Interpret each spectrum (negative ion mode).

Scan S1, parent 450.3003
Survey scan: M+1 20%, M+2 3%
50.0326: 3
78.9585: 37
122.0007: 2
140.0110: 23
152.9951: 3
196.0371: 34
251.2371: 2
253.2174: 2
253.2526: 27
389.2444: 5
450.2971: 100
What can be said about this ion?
Ion formula C22H45NO6P-; adduct and structure open. Estimated probability 1.00. It comes off at 579 s. Collision energy 35.
Peak assignments: 78.9585: O3P- | 122.0007: C2H5NO3P- | 140.0110: C2H7NO4P- | 152.9951: C3H6O5P- | 196.0371: C5H11NO5P- | 251.2371: C17H31O- | 253.2526: C17H33O- | 389.2444: C20H38O5P- loss of C2H7NO | 450.2971: precursor

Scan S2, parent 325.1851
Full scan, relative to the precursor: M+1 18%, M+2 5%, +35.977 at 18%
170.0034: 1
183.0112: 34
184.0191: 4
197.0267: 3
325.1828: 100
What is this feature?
Ion formula C18H29O3S-; adduct and structure open. Likely class: Benzene and substituted derivatives. Estimated probability 1.00. It comes off at 581 s. Collision energy 35.
Peak assignments: 183.0112: C8H7O3S- | 184.0191: C8H8O3S-• | 197.0267: C9H9O3S- | 325.1828: precursor

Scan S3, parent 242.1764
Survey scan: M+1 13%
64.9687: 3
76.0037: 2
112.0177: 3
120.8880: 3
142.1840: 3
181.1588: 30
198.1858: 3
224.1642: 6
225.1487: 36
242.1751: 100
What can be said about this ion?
Ion C13H24NO3-, likely [M-H]- of C13H25NO3; structure open. Likely class: Fatty Acyls. Estimated probability 0.98. It comes off at 568 s. Collision energy 35.
Peak assignments: 76.0037: CH2NO3- | 181.1588: C12H21O- loss of CH3NO2 | 198.1858: C12H24NO- loss of CO2 | 224.1642: C13H22NO2- loss of H2O | 225.1487: C13H21O3- loss of NH3 | 242.1751: precursor
Structure candidates for C13H25NO3 [M-H]-, most likely first: 13-amino-13-oxotridecanoic acid, NC(=O)CCCCCCCCCCCC(=O)O (in silico): 17% | none of these: 83%

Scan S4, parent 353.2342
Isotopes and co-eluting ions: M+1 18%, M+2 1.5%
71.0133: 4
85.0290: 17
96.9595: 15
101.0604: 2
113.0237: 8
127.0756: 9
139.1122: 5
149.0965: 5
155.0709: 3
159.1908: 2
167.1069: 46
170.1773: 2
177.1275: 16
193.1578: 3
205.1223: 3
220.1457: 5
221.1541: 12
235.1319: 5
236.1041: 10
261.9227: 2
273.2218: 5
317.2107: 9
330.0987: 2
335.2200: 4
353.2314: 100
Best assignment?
Ion C20H33O5-, likely [M-H]- of C20H34O5; structure open. Likely class: Fatty Acyls. Estimated probability 0.96. It comes off at 578 s. Collision energy 35.
Peak assignments: 71.0133: C3H3O2- | 85.0290: C4H5O2- | 101.0604: C5H9O2- | 113.0237: C5H5O3- | 127.0756: C7H11O2- | 139.1122: C9H15O- | 149.0965: C10H13O- | 155.0709: C8H11O3- | 167.1069: C10H15O2- | 177.1275: C12H17O- | 193.1578: C13H21O- | 205.1223: C13H17O2- | 220.1457: C14H20O2-• | 221.1541: C14H21O2- | 235.1319: C14H19O3- | 236.1041: C13H16O4-• | 273.2218: C19H29O- loss of CH4O4 | 317.2107: C20H29O3- loss of 2 H2O | 335.2200: C20H31O4- loss of H2O | 353.2314: precursor

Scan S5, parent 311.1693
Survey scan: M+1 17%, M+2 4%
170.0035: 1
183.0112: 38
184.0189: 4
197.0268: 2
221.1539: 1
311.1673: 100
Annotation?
Ion formula C17H27O3S-; adduct and structure open. Likely class: Benzene and substituted derivatives. Estimated probability 1.00. It comes off at 568 s. Collision energy 35.
Peak assignments: 183.0112: C8H7O3S- | 184.0189: C8H8O3S-• | 197.0268: C9H9O3S- | 311.1673: precursor

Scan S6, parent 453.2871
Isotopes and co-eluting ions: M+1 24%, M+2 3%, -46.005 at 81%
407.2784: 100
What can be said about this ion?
Ion formula C25H41O7-; adduct and structure open. Likely class: Steroids and steroid derivatives. Estimated probability 0.99. It comes off at 586 s. Collision energy 35.
Peak assignments: 407.2784: C24H39O5- loss of CH2O2

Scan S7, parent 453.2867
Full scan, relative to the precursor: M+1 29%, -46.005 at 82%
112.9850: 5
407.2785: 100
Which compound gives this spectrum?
Ion formula C25H41O7-; adduct and structure open. Likely class: Steroids and steroid derivatives. Estimated probability 0.99. It comes off at 573 s. Collision energy 35.
Peak assignments: 407.2785: C24H39O5- loss of CH2O2

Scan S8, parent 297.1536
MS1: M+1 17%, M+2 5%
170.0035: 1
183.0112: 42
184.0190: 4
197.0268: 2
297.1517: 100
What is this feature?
Ion C16H25O3S-, likely [M-H]- of C16H26O3S; structure open. Likely class: Benzene and substituted derivatives. Estimated probability 1.00. It comes off at 582 s. Collision energy 35.
Peak assignments: 183.0112: C8H7O3S- | 184.0190: C8H8O3S-• | 197.0268: C9H9O3S- | 297.1517: precursor
Structure candidates for C16H26O3S [M-H]-, most likely first: 4-decan-3-ylbenzenesulfonic acid, CCCCCCCC(CC)c1ccc(S(=O)(=O)O)cc1: 19% | 4-decan-2-ylbenzenesulfonic acid, CCCCCCCCC(C)c1ccc(S(=O)(=O)O)cc1: 7% | 4-decylbenzenesulfonic acid, CCCCCCCCCCc1ccc(S(=O)(=O)O)cc1: 5% | 4-decan-5-ylbenzenesulfonic acid, CCCCCC(CCCC)c1ccc(S(=O)(=O)O)cc1: 4% | C10-LAS, CCCCCCC(CCC)c1ccc(S(=O)(=O)O)cc1: 4% | none of these: 61%

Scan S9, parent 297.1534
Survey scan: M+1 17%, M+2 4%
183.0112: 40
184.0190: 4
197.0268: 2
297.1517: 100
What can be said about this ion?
Ion C16H25O3S-, likely [M-H]- of C16H26O3S; structure open. Likely class: Benzene and substituted derivatives. Estimated probability 1.00. It comes off at 566 s. Collision energy 35.
Peak assignments: 183.0112: C8H7O3S- | 184.0190: C8H8O3S-• | 197.0268: C9H9O3S- | 297.1517: precursor
Structure candidates for C16H26O3S [M-H]-, most likely first: 4-decan-3-ylbenzenesulfonic acid, CCCCCCCC(CC)c1ccc(S(=O)(=O)O)cc1: 19% | 4-decan-2-ylbenzenesulfonic acid, CCCCCCCCC(C)c1ccc(S(=O)(=O)O)cc1: 7% | 4-decylbenzenesulfonic acid, CCCCCCCCCCc1ccc(S(=O)(=O)O)cc1: 5% | 4-decan-5-ylbenzenesulfonic acid, CCCCCC(CCCC)c1ccc(S(=O)(=O)O)cc1: 4% | C10-LAS, CCCCCCC(CCC)c1ccc(S(=O)(=O)O)cc1: 4% | none of these: 61%

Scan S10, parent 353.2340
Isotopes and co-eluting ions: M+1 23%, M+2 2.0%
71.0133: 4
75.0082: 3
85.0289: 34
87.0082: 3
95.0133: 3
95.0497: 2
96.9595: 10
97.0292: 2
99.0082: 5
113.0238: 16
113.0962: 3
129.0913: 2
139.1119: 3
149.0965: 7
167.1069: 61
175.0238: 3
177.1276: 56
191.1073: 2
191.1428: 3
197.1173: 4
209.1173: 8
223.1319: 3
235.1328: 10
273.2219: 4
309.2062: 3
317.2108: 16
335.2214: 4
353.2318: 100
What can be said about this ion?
Ion C20H33O5-, likely [M-H]- of C20H34O5; structure open. Likely class: Fatty Acyls. Estimated probability 0.97. It comes off at 572 s. Collision energy 35.
Peak assignments: 71.0133: C3H3O2- | 75.0082: C2H3O3- | 85.0289: C4H5O2- | 87.0082: C3H3O3- | 95.0133: C5H3O2- | 97.0292: C5H5O2- | 99.0082: C4H3O3- | 113.0238: C5H5O3- | 113.0962: C7H13O- | 139.1119: C9H15O- | 149.0965: C10H13O- | 167.1069: C10H15O2- | 177.1276: C12H17O- | 191.1428: C13H19O- | 197.1173: C11H17O3- | 209.1173: C12H17O3- | 223.1319: C13H19O3- | 235.1328: C14H19O3- | 273.2219: C19H29O- loss of CH4O4 | 309.2062: C18H29O4- loss of C2H4O | 317.2108: C20H29O3- loss of 2 H2O | 335.2214: C20H31O4- loss of H2O | 353.2318: precursor

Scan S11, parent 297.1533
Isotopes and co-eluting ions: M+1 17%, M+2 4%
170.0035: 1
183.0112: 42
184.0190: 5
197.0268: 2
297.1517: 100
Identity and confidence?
Ion C16H25O3S-, likely [M-H]- of C16H26O3S; structure open. Likely class: Benzene and substituted derivatives. Estimated probability 1.00. It comes off at 577 s. Collision energy 35.
Peak assignments: 183.0112: C8H7O3S- | 184.0190: C8H8O3S-• | 197.0268: C9H9O3S- | 297.1517: precursor
Structure candidates for C16H26O3S [M-H]-, most likely first: 4-decan-3-ylbenzenesulfonic acid, CCCCCCCC(CC)c1ccc(S(=O)(=O)O)cc1: 19% | 4-decan-2-ylbenzenesulfonic acid, CCCCCCCCC(C)c1ccc(S(=O)(=O)O)cc1: 7% | 4-decylbenzenesulfonic acid, CCCCCCCCCCc1ccc(S(=O)(=O)O)cc1: 5% | 4-decan-5-ylbenzenesulfonic acid, CCCCCC(CCCC)c1ccc(S(=O)(=O)O)cc1: 4% | C10-LAS, CCCCCCC(CCC)c1ccc(S(=O)(=O)O)cc1: 4% | none of these: 61%

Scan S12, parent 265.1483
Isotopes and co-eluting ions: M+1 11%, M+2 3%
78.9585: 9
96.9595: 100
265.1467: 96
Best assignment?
Dodecyl sulfate, CCCCCCCCCCCCOS(=O)(=O)O or a close isomer (C12H26O4S, [M-H]-). Likely class: Organic sulfuric acids and derivatives. Estimated probability 0.91. It comes off at 567 s. Collision energy 35.
Peak assignments: 96.9595: HO4S- | 265.1467: precursor
Structure candidates for C12H26O4S [M-H]-, most likely first: Dodecyl sulfate, CCCCCCCCCCCCOS(=O)(=O)O: 91% | none of these: 9%

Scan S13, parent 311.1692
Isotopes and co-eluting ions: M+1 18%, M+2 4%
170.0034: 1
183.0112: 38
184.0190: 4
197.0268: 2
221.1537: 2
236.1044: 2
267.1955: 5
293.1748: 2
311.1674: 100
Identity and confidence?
Ion formula C17H27O3S-; adduct and structure open. Likely class: Benzene and substituted derivatives. Estimated probability 1.00. It comes off at 574 s. Collision energy 35.
Peak assignments: 183.0112: C8H7O3S- | 184.0190: C8H8O3S-• | 197.0268: C9H9O3S- | 221.1537: C14H21O2- loss of C3H6OS | 267.1955: C16H27O3- loss of CS | 311.1674: precursor

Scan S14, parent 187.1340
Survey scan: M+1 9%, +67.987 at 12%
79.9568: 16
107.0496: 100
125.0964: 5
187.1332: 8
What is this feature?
Ion formula C10H19O3-; adduct and structure open. Estimated probability 0.99. It comes off at 572 s. Collision energy 35.
Peak assignments: 107.0496: C7H7O- loss of C3H12O2 | 125.0964: C8H13O- loss of C2H6O2 | 187.1332: precursor

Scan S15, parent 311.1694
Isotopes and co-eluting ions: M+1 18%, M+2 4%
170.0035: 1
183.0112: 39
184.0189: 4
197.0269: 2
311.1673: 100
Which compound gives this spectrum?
Ion formula C17H27O3S-; adduct and structure open. Likely class: Benzene and substituted derivatives. Estimated probability 1.00. It comes off at 582 s. Collision energy 35.
Peak assignments: 183.0112: C8H7O3S- | 184.0189: C8H8O3S-• | 197.0269: C9H9O3S- | 311.1673: precursor

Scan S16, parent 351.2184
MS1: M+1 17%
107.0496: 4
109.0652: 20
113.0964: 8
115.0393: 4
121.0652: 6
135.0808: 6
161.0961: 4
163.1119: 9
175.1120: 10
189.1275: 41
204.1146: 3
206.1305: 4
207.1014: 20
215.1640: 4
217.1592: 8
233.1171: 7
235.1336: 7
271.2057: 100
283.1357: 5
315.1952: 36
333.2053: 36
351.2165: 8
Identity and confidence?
[M-H]- of Prostaglandin E2 (C20H32O5); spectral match. CCCCCC(O)C=CC1C(O)CC(=O)C1CC=CCCCC(=O)O Ambiguous: prostaglandin h2 (CCCCCC(O)C=CC1C2CC(OO2)C1CC=CCCCC(=O)O) fits too. It comes off at 572 s. Collision energy 35.
Peak assignments: 107.0496: C7H7O- | 109.0652: C7H9O- | 113.0964: C7H13O- | 121.0652: C8H9O- | 135.0808: C9H11O- | 161.0961: C11H13O- | 163.1119: C11H15O- | 175.1120: C12H15O- | 189.1275: C13H17O- | 207.1014: C12H15O3- | 217.1592: C15H21O- | 233.1171: C14H17O3- | 235.1336: C14H19O3- | 271.2057: C19H27O- loss of CH4O4 | 315.1952: C20H27O3- loss of 2 H2O | 333.2053: C20H29O4- loss of H2O | 351.2165: precursor

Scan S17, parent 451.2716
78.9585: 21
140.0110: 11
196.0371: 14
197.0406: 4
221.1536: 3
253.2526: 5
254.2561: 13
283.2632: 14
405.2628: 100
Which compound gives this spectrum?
Ion formula C25H39O7-; adduct and structure open. Estimated probability 0.99. It comes off at 586 s. Collision energy 35.
Peak assignments: 140.0110: C6H4O4-• | 196.0371: C9H8O5-• | 253.2526: C17H33O- | 283.2632: C18H35O2- | 405.2628: C24H37O5- loss of CH2O2

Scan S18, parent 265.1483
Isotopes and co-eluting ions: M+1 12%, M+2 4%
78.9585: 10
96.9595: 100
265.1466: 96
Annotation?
Dodecyl sulfate, CCCCCCCCCCCCOS(=O)(=O)O or a close isomer (C12H26O4S, [M-H]-). Likely class: Organic sulfuric acids and derivatives. Estimated probability 0.91. It comes off at 572 s. Collision energy 35.
Peak assignments: 96.9595: HO4S- | 265.1466: precursor
Structure candidates for C12H26O4S [M-H]-, most likely first: Dodecyl sulfate, CCCCCCCCCCCCOS(=O)(=O)O: 91% | none of these: 9%

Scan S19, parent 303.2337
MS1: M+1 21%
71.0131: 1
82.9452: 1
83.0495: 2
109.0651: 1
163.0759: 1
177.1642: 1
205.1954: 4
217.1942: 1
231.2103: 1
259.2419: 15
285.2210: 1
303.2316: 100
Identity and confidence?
C20H32O2, [M-H]-: FA 20:4 or an isomer (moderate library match). (fatty acid). It comes off at 586 s. Collision energy 35.
Peak assignments: 71.0131: C3H3O2- | 83.0495: C5H7O- | 163.0759: C10H11O2- | 177.1642: C13H21- | 205.1954: C15H25- loss of C5H6O2 | 217.1942: C16H25- loss of C4H6O2 | 231.2103: C17H27- loss of C3H4O2 | 259.2419: C19H31- loss of CO2 | 285.2210: C20H29O- loss of H2O | 303.2316: precursor

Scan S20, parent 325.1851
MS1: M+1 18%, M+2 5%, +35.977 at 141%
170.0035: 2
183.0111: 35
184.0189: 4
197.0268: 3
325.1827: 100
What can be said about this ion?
Ion formula C18H29O3S-; adduct and structure open. Estimated probability 1.00. It comes off at 576 s. Collision energy 35.
Peak assignments: 183.0111: C8H7O3S- | 184.0189: C8H8O3S-• | 197.0268: C9H9O3S- | 325.1827: precursor

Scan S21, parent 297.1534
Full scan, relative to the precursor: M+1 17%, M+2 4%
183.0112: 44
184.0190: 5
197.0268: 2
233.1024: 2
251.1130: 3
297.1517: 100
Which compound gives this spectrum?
Ion C16H25O3S-, likely [M-H]- of C16H26O3S; structure open. Likely class: Benzene and substituted derivatives. Estimated probability 1.00. It comes off at 572 s. Collision energy 35.
Peak assignments: 183.0112: C8H7O3S- | 184.0190: C8H8O3S-• | 197.0268: C9H9O3S- | 297.1517: precursor
Structure candidates for C16H26O3S [M-H]-, most likely first: 4-decan-3-ylbenzenesulfonic acid, CCCCCCCC(CC)c1ccc(S(=O)(=O)O)cc1: 7% | 4-decan-2-ylbenzenesulfonic acid, CCCCCCCCC(C)c1ccc(S(=O)(=O)O)cc1: 6% | 4-decylbenzenesulfonic acid, CCCCCCCCCCc1ccc(S(=O)(=O)O)cc1: 4% | none of these: 83%

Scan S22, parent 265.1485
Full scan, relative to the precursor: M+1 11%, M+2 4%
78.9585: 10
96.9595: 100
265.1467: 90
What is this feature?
Dodecyl sulfate, CCCCCCCCCCCCOS(=O)(=O)O or a close isomer (C12H26O4S, [M-H]-). Likely class: Organic sulfuric acids and derivatives. Estimated probability 0.90. It comes off at 578 s. Collision energy 35.
Peak assignments: 96.9595: HO4S- | 265.1467: precursor
Structure candidates for C12H26O4S [M-H]-, most likely first: Dodecyl sulfate, CCCCCCCCCCCCOS(=O)(=O)O: 90% | none of these: 10%

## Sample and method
Organism: Homo sapiens
Mass spectrometer: Thermo Fusion Tribrid Orbitrap
Treatment: before FMT-AID
Material: colon biopsy
Clinical group: ulcerative colitis
Run details: sample source: Biopsy; factor: Pre-FMT; chromatography: Reversed phase; ACQUITY UPLC CSH C18 (100 x 1 mm, 1.7 um)
Project: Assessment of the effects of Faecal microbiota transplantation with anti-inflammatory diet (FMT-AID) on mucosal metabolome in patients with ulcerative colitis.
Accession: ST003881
